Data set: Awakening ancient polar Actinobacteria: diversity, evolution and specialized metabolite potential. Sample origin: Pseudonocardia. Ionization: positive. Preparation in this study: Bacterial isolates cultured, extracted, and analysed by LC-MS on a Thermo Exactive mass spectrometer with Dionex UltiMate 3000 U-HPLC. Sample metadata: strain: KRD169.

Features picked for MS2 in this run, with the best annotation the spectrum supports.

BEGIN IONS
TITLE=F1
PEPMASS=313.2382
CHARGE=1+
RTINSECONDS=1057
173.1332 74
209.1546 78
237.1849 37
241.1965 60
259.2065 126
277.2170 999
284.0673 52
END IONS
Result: Likely formula C18H32O4 ([M+H]+, ion C18H33O4+).
Peak assignments: 209.1546 C13H21O2+ | 241.1965 C18H25+ | 259.2065 C18H27O+ | 277.2170 C18H29O2+

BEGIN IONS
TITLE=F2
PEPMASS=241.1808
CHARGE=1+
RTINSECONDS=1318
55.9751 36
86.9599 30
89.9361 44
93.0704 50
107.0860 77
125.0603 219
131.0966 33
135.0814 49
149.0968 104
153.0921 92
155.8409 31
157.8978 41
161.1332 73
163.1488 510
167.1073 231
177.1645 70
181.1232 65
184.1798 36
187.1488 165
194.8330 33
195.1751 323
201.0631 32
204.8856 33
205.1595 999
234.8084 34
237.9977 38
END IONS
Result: Composition C14H25O3+; not identified further.
Peak assignments: 93.0704 C7H9+ | 107.0860 C8H11+ | 125.0603 C7H9O2+ | 153.0921 C9H13O2+ | 161.1332 C12H17+ | 163.1488 C12H19+ | 167.1073 C10H15O2+ | 177.1645 C13H21+ | 181.1232 C11H17O2+ | 187.1488 C14H19+ | 195.1751 C13H23O+ | 205.1595 C14H21O+

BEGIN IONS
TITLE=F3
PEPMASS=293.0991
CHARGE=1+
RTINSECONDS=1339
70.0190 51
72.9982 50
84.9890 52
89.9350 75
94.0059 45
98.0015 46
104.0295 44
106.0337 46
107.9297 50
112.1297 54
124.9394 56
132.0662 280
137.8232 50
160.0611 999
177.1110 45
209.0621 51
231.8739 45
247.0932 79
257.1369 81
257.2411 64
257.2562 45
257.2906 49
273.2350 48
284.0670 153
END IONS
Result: [M+H]+ of C10H16N2O8: EDTA, O=C(O)CN(CCN(CC(=O)O)CC(=O)O)CC(=O)O, or an isomer much like it.
Peak assignments: 132.0662 C5H10NO3+ | 160.0611 C6H10NO4+ | 247.0932 C9H15N2O6+
Candidates for C10H16N2O8 [M+H]+, with the chance of each: EDTA, O=C(O)CN(CCN(CC(=O)O)CC(=O)O)CC(=O)O (0.43) | O=COCN(CCN(CC(=O)O)CC(=O)O)COC=O (0.07) | O=CC(O)N(CCN(CC(=O)O)CC(=O)O)CC(=O)O (0.03) | none of these (0.47)

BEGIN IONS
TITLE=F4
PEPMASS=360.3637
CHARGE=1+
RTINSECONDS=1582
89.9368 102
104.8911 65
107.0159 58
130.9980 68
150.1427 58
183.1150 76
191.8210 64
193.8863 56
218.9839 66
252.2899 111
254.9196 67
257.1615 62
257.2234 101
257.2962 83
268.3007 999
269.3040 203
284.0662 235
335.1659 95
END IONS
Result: [M]+ of C25H46N: Cetalkonium, CCCCCCCCCCCCCCCC[N+](C)(C)Cc1ccccc1, or an isomer much like it. Class: Benzene and substituted derivatives.
Peak assignments: 268.3007 C18H38N+
Candidates for C25H46N [M]+, with the chance of each: Cetalkonium, CCCCCCCCCCCCCCCC[N+](C)(C)Cc1ccccc1 (0.43) | none of these (0.57)
